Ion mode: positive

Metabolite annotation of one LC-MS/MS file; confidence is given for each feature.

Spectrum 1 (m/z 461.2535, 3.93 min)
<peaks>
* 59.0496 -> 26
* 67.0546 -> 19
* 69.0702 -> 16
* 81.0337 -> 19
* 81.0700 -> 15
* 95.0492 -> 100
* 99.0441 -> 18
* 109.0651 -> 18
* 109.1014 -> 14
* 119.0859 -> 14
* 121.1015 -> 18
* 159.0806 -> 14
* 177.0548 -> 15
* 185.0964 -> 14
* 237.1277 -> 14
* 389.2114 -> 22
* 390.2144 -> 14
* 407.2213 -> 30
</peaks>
The ion is C26H37O7+.
Fragment ions: m/z 59.0496 C3H7O+; m/z 67.0546 C5H7+; m/z 69.0702 C5H9+; m/z 81.0337 C5H5O+; m/z 81.0700 C6H9+; m/z 95.0492 C6H7O+; m/z 99.0441 C5H7O2+; m/z 109.0651 C7H9O+; m/z 109.1014 C8H13+; m/z 119.0859 C9H11+; m/z 121.1015 C9H13+; m/z 159.0806 C11H11O+; m/z 177.0548 C10H9O3+; m/z 185.0964 C13H13O+; m/z 237.1277 C17H17O+; m/z 389.2114 C26H29O3+; m/z 407.2213 C26H31O4+

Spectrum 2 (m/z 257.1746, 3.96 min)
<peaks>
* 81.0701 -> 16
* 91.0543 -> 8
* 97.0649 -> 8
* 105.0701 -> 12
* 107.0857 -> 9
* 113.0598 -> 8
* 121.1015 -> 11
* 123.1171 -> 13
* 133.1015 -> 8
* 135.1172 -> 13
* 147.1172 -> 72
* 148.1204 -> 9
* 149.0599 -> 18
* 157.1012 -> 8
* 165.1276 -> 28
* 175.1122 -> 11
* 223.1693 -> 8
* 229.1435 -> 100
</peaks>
Likely formula C14H24O4 ([M+H]+, ion C14H25O4+).
Fragment ions: m/z 81.0701 C6H9+; m/z 91.0543 C7H7+; m/z 97.0649 C6H9O+; m/z 105.0701 C8H9+; m/z 107.0857 C8H11+; m/z 113.0598 C6H9O2+; m/z 121.1015 C9H13+; m/z 123.1171 C9H15+; m/z 133.1015 C10H13+; m/z 135.1172 C10H15+; m/z 147.1172 C11H15+; m/z 157.1012 C12H13+; m/z 165.1276 C11H17O+; m/z 175.1122 C12H15O+; m/z 229.1435 C12H21O4+

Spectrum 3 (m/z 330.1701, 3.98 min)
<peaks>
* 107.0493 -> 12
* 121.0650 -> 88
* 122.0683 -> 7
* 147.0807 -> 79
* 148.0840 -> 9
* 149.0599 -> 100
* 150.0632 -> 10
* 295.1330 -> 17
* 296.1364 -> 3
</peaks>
Likely formula C19H20O4 ([M+NH4]+, ion C19H24NO4+).
Fragment ions: m/z 107.0493 C7H7O+; m/z 121.0650 C8H9O+; m/z 147.0807 C10H11O+; m/z 149.0599 C9H9O2+; m/z 295.1330 C19H19O3+
Chance of each structure for C19H20O4 [M+NH4]+: O=C(CCc1cccc(O)c1)CC(=O)CCc1cccc(O)c1 (in silico) (21%); none of these (79%)

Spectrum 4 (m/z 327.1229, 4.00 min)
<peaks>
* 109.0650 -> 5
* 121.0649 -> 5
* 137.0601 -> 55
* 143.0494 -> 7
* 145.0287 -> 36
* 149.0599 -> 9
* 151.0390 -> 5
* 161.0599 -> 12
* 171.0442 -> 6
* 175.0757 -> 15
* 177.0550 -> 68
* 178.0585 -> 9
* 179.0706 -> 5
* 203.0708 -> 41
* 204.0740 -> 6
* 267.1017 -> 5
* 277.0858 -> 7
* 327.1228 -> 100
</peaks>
The ion is C19H19O5+. Class: Cinnamic acids and derivatives.
Fragment ions: m/z 109.0650 C7H9O+; m/z 121.0649 C8H9O+; m/z 137.0601 C8H9O2+; m/z 143.0494 C10H7O+; m/z 145.0287 C9H5O2+; m/z 149.0599 C9H9O2+; m/z 151.0390 C8H7O3+; m/z 161.0599 C10H9O2+; m/z 171.0442 C11H7O2+; m/z 175.0757 C11H11O2+; m/z 177.0550 C10H9O3+; m/z 179.0706 C10H11O3+; m/z 203.0708 C12H11O3+; m/z 267.1017 C17H15O3+; m/z 277.0858 C18H13O3+; m/z 327.1228 C19H19O5+ (precursor)

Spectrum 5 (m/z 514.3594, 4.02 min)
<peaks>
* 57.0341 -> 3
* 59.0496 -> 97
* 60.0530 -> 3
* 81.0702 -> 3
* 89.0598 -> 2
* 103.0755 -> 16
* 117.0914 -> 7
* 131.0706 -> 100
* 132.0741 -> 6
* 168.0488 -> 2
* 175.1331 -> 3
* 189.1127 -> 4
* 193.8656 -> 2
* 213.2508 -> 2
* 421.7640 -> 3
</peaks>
Likely formula C24H48O10 ([M+NH4]+, ion C24H52NO10+).
Fragment ions: m/z 59.0496 C3H7O+; m/z 103.0755 C5H11O2+; m/z 117.0914 C6H13O2+; m/z 131.0706 C6H11O3+; m/z 189.1127 C9H17O4+
Chance of each structure for C24H48O10 [M+NH4]+: CC(O)COC(C)COC(C)COC(C)COC(C)COC(C)COC(C)COC(C)C(=O)O (in silico) (16%); CC(O)COC(C)COC(C)COC(C)C(=O)OC(C)COC(C)COC(C)COC(C)CO (8%); CC(O)COC(C)COC(C)COC(C)COC(C)COC(C)COC(C)COCCC(=O)O (4%); none of these (72%)

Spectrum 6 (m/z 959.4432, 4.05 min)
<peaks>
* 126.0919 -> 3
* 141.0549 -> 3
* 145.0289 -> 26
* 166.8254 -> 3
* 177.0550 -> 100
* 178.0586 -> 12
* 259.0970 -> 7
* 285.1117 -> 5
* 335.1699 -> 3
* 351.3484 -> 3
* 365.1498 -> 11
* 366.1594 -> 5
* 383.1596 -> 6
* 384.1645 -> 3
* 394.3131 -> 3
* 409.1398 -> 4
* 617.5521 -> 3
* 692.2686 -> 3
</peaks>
No annotation.

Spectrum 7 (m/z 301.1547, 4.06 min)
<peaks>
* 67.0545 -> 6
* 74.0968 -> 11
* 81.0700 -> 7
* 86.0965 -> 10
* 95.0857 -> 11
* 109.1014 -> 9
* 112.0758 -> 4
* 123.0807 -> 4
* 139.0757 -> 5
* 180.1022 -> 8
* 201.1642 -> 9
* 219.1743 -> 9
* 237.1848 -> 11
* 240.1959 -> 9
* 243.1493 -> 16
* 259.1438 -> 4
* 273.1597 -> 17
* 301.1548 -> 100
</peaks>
Ion formula probably C17H21N2O3+.
Fragment ions: m/z 67.0545 C5H7+; m/z 74.0968 C4H12N+; m/z 81.0700 C6H9+; m/z 86.0965 C5H12N+; m/z 95.0857 C7H11+; m/z 109.1014 C8H13+; m/z 112.0758 C6H10NO+; m/z 123.0807 C8H11O+; m/z 139.0757 C8H11O2+; m/z 180.1022 C10H14NO2+; m/z 201.1642 C15H21+; m/z 243.1493 C15H19N2O+; m/z 259.1438 C15H19N2O2+; m/z 273.1597 C16H21N2O2+; m/z 301.1548 C17H21N2O3+ (precursor)

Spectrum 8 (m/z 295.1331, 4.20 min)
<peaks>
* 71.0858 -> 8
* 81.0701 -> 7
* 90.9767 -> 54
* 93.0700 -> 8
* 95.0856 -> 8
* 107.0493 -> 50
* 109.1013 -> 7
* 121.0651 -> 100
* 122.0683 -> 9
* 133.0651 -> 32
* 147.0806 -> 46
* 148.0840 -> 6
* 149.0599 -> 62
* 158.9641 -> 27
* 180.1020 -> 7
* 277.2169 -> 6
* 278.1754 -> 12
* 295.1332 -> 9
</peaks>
The ion is C19H19O3+.
Fragment ions: m/z 71.0858 C5H11+; m/z 81.0701 C6H9+; m/z 93.0700 C7H9+; m/z 95.0856 C7H11+; m/z 107.0493 C7H7O+; m/z 109.1013 C8H13+; m/z 121.0651 C8H9O+; m/z 133.0651 C9H9O+; m/z 147.0806 C10H11O+; m/z 149.0599 C9H9O2+; m/z 295.1332 C19H19O3+ (precursor)

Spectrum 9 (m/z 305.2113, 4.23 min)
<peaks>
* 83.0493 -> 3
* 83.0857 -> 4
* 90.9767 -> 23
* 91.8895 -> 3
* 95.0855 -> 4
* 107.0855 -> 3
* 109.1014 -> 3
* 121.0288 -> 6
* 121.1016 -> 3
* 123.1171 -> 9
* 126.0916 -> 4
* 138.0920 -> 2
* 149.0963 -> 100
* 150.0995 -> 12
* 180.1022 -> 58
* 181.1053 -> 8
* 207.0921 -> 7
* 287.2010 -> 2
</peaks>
Likely formula C19H28O3 ([M+H]+, ion C19H29O3+).
Fragment ions: m/z 121.0288 C7H5O2+; m/z 123.1171 C9H15+; m/z 149.0963 C10H13O+
Chance of each structure for C19H28O3 [M+H]+: Cc1cc(C)c2c(c1C)OC(C)(CCCC(C)C(=O)O)CC2 (in silico) (15%); none of these (85%)

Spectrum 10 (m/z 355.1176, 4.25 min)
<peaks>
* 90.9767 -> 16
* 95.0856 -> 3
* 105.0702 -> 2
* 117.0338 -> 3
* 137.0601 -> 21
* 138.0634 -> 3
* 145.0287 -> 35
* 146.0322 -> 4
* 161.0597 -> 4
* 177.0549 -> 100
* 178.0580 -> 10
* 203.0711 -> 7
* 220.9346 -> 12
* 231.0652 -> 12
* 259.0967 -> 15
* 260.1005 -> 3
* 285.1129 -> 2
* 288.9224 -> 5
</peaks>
Likely formula C20H18O6 ([M+H]+, ion C20H19O6+).
Fragment ions: m/z 137.0601 C8H9O2+; m/z 145.0287 C9H5O2+; m/z 177.0549 C10H9O3+; m/z 203.0711 C12H11O3+; m/z 231.0652 C13H11O4+; m/z 259.0967 C15H15O4+
Chance of each structure for C20H18O6 [M+H]+: COc1cc(C=CC(=O)C(=C=O)Cc2ccc(O)c(OC)c2)ccc1O (13%); COc1cc(C=CC(=O)CC(=O)C=Cc2ccc(O)c(O)c2)ccc1O (7%); 1,6-bis(4-hydroxy-3-methoxyphenyl)hexa-1,5-diene-3,4-dione, COc1cc(C=CC(=O)C(=O)C=Cc2ccc(O)c(OC)c2)ccc1O (4%); none of these (76%)

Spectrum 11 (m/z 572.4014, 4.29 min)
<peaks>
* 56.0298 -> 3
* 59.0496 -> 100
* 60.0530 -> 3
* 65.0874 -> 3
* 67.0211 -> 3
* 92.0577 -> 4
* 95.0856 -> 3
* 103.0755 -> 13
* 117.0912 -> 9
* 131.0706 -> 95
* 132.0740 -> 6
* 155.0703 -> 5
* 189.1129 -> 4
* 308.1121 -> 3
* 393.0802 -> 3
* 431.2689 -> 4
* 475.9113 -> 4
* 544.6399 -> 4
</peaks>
Likely formula C27H54O11 ([M+NH4]+, ion C27H58NO11+).
Fragment ions: m/z 59.0496 C3H7O+; m/z 103.0755 C5H11O2+; m/z 117.0912 C6H13O2+; m/z 131.0706 C6H11O3+; m/z 155.0703 C8H11O3+
Chance of each structure for C27H54O11 [M+NH4]+: CC(O)COC(C)COC(C)COC(C)COC(C)COC(C)COC(C)COC(C)COC(C)C(=O)O (in silico) (10%); CC(O)COC(C)COC(C)COC(C)C(=O)OC(C)COC(C)COC(C)COC(C)COC(C)CO (8%); CC(O)COC(C)COC(C)COC(C)COC(C)COC(C)COC(C)COC(C)COCCC(=O)O (7%); none of these (75%)

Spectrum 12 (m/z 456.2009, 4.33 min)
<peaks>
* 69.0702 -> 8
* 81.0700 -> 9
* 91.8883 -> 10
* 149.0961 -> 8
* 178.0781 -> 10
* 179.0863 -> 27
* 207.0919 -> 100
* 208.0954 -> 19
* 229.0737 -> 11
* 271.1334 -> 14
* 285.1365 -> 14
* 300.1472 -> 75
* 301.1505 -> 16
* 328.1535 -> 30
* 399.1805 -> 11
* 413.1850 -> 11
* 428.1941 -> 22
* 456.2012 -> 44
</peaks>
Likely formula C24H27N5O3 ([M+Na]+, ion C24H27N5NaO3+).
Fragment ions: m/z 69.0702 C5H9+; m/z 81.0700 C6H9+; m/z 149.0961 C10H13O+; m/z 178.0781 C14H10+•; m/z 179.0863 C14H11+; m/z 207.0919 C14H11N2+; m/z 229.0737 C14H10N2Na+; m/z 271.1334 C17H19O3+; m/z 285.1365 C18H18N2Na+; m/z 328.1535 C18H19N5Na+; m/z 399.1805 C22H24N4NaO2+; m/z 456.2012 C24H27N5NaO3+ (precursor)
Chance of each structure for C24H27N5O3 [M+Na]+: CCC=CC(=O)N(Cc1ccc(-c2ccccc2-c2nn[nH]n2)cc1)C(C(=O)O)C(C)C (32%); none of these (68%)

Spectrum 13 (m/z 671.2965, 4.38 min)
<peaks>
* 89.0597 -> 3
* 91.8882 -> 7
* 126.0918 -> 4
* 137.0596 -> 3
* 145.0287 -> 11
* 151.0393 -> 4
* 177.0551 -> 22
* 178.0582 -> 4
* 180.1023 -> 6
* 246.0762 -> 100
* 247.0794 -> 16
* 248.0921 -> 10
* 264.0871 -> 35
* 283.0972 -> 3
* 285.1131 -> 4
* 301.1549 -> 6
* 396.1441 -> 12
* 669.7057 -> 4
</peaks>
Unassigned.

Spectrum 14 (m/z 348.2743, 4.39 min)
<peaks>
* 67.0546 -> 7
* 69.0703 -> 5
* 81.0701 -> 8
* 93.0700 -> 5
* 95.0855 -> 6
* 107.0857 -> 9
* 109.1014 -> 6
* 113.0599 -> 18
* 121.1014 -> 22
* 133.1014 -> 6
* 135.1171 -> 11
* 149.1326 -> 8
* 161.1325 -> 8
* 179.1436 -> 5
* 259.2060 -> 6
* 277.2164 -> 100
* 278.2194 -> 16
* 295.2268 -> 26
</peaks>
Likely formula C18H34O5 ([M+NH4]+, ion C18H38NO5+).
Fragment ions: m/z 67.0546 C5H7+; m/z 69.0703 C5H9+; m/z 81.0701 C6H9+; m/z 93.0700 C7H9+; m/z 95.0855 C7H11+; m/z 107.0857 C8H11+; m/z 109.1014 C8H13+; m/z 113.0599 C6H9O2+; m/z 121.1014 C9H13+; m/z 133.1014 C10H13+; m/z 135.1171 C10H15+; m/z 149.1326 C11H17+; m/z 161.1325 C12H17+; m/z 179.1436 C12H19O+; m/z 259.2060 C18H27O+; m/z 277.2164 C18H29O2+; m/z 295.2268 C18H31O3+

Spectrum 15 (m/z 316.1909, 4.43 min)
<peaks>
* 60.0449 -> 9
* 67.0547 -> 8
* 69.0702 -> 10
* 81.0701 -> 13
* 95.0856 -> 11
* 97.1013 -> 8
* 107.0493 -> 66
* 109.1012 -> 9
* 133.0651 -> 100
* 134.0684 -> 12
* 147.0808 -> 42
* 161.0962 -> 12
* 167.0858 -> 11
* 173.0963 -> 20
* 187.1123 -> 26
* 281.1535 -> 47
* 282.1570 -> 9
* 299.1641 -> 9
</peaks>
Likely formula C19H22O3 ([M+NH4]+, ion C19H26NO3+).
Fragment ions: m/z 67.0547 C5H7+; m/z 69.0702 C5H9+; m/z 81.0701 C6H9+; m/z 95.0856 C7H11+; m/z 97.1013 C7H13+; m/z 107.0493 C7H7O+; m/z 109.1012 C8H13+; m/z 133.0651 C9H9O+; m/z 147.0808 C10H11O+; m/z 161.0962 C11H13O+; m/z 167.0858 C13H11+; m/z 173.0963 C12H13O+; m/z 187.1123 C13H15O+; m/z 281.1535 C19H21O2+; m/z 299.1641 C19H23O3+
Chance of each structure for C19H22O3 [M+NH4]+: 1,7-bis(3-hydroxyphenyl)heptan-3-one, O=C(CCCCc1cccc(O)c1)CCc1cccc(O)c1 (26%); 1,7-bis(3-hydroxyphenyl)heptan-4-one, O=C(CCCc1cccc(O)c1)CCCc1cccc(O)c1 (4%); none of these (70%)

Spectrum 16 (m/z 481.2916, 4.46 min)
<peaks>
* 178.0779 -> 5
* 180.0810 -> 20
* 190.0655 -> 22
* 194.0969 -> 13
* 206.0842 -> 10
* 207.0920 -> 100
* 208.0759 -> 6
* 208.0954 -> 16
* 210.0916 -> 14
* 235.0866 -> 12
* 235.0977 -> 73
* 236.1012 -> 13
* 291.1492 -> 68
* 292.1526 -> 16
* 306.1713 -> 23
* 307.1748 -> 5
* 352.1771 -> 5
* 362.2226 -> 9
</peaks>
Likely formula C26H33N5O3 ([M+NH4]+, ion C26H37N6O3+). Class: Carboxylic acids and derivatives.
Fragment ions: m/z 180.0810 C13H10N+; m/z 190.0655 C14H8N+; m/z 194.0969 C14H12N+; m/z 207.0920 C14H11N2+; m/z 208.0759 C14H10NO+; m/z 210.0916 C14H12NO+; m/z 235.0866 C15H11N2O+; m/z 235.0977 C14H11N4+; m/z 291.1492 C19H19N2O+; m/z 306.1713 C18H20N5+; m/z 352.1771 C19H22N5O2+; m/z 362.2226 C23H28N3O+
Chance of each structure for C26H33N5O3 [M+NH4]+: CCCCC(=O)N(Cc1ccc(-c2ccccc2-c2nn[nH]n2)cc1)C(C(=O)OCC)C(C)C (48%); CCCCC(=O)N(Cc1ccc(-c2ccccc2-c2nn[nH]n2)cc1)C(CCC)C(=O)OCC (3%); none of these (49%)

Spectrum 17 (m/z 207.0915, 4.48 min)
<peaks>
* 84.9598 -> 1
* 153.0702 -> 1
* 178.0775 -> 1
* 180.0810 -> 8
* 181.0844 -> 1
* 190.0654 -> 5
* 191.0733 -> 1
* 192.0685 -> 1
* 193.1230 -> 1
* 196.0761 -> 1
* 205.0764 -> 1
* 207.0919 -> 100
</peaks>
The ion is C14H11N2+. Possibly an in-source product of 16.
Fragment ions: m/z 153.0702 C12H9+; m/z 180.0810 C13H10N+; m/z 190.0654 C14H8N+; m/z 207.0919 C14H11N2+ (precursor)

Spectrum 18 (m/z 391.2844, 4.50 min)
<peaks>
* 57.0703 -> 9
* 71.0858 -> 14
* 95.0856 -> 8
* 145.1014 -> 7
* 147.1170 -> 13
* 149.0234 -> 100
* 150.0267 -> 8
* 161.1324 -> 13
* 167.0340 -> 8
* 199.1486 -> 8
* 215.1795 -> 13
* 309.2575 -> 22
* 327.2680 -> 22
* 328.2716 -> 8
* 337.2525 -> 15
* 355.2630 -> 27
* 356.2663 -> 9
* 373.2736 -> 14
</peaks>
The ion is C24H39O4+.
Fragment ions: m/z 57.0703 C4H9+; m/z 71.0858 C5H11+; m/z 95.0856 C7H11+; m/z 145.1014 C11H13+; m/z 147.1170 C11H15+; m/z 149.0234 C8H5O3+; m/z 161.1324 C12H17+; m/z 167.0340 C8H7O4+; m/z 199.1486 C15H19+; m/z 215.1795 C16H23+; m/z 309.2575 C23H33+; m/z 327.2680 C23H35O+; m/z 337.2525 C24H33O+; m/z 355.2630 C24H35O2+; m/z 373.2736 C24H37O3+

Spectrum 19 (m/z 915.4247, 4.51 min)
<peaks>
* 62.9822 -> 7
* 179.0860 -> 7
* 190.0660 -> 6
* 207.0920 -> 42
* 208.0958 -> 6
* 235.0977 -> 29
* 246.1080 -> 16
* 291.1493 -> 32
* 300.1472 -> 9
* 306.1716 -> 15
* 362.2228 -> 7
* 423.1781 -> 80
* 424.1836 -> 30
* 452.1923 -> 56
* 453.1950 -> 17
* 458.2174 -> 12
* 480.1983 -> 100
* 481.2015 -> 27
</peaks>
No annotation.

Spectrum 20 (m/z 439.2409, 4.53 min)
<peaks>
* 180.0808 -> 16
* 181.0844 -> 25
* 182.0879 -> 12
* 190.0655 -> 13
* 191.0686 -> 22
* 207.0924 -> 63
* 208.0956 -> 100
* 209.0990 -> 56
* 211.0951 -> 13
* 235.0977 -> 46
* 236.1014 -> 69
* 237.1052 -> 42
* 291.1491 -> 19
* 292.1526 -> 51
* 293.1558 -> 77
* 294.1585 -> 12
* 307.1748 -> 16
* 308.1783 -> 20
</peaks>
No annotation.
